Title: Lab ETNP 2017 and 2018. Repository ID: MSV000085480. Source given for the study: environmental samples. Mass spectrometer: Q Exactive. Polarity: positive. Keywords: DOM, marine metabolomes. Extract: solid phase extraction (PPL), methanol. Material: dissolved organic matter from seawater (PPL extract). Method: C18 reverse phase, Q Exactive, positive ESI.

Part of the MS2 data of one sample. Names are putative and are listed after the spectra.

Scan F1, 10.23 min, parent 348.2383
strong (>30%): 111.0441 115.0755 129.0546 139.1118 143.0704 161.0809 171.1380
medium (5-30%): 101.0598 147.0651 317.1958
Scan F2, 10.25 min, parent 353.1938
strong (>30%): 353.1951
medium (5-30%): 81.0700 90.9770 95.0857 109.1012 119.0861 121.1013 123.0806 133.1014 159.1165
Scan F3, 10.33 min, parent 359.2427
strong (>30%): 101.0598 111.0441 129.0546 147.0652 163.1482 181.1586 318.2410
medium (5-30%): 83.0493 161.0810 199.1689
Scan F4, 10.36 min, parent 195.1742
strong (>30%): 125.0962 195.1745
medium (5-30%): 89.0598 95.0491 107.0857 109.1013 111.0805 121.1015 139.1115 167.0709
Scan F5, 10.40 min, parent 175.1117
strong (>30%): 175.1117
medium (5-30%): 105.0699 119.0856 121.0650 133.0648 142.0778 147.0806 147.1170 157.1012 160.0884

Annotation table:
F1 (348.2383): Likely formula C17H30O6 ([M+NH4]+, ion C17H34NO6+).
Annotated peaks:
  101.0598 C5H9O2+
  111.0441 C6H7O2+
  115.0755 C6H11O2+
  129.0546 C6H9O3+
  139.1118 C9H15O+
  143.0704 C7H11O3+
  147.0651 C6H11O4+
  161.0809 C7H13O4+
  171.1380 C10H19O2+
  317.1958 C16H29O6+
F2 (353.1938): Likely formula C17H30O6 ([M+Na]+, ion C17H30NaO6+). Class: Fatty Acyls. Another ion of the same compound would help confirm this.
Annotated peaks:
  81.0700 C6H9+
  95.0857 C7H11+
  109.1012 C8H13+
  119.0861 C9H11+
  121.1013 C9H13+
  123.0806 C8H11O+
  133.1014 C10H13+
  159.1165 C12H15+
  353.1951 C17H30NaO6+ (precursor)
F3 (359.2427): Likely formula C19H34O6 ([M+H]+, ion C19H35O6+).
Annotated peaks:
  83.0493 C5H7O+
  101.0598 C5H9O2+
  111.0441 C6H7O2+
  129.0546 C6H9O3+
  147.0652 C6H11O4+
  161.0810 C7H13O4+
  163.1482 C12H19+
  181.1586 C12H21O+
  199.1689 C12H23O2+
F4 (195.1742): Ion formula C13H23O+; adduct and structure open.
Annotated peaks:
  95.0491 C6H7O+
  107.0857 C8H11+
  109.1013 C8H13+
  111.0805 C7H11O+
  121.1015 C9H13+
  125.0962 C8H13O+
  139.1115 C9H15O+
  195.1745 C13H23O+ (precursor)
F5 (175.1117): Ion formula C12H15O+; adduct and structure open.
Annotated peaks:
  105.0699 C8H9+
  119.0856 C9H11+
  121.0650 C8H9O+
  133.0648 C9H9O+
  142.0778 C11H10+•
  147.0806 C10H11O+
  147.1170 C11H15+
  157.1012 C12H13+
  160.0884 C11H12O+•
  175.1117 C12H15O+ (precursor)
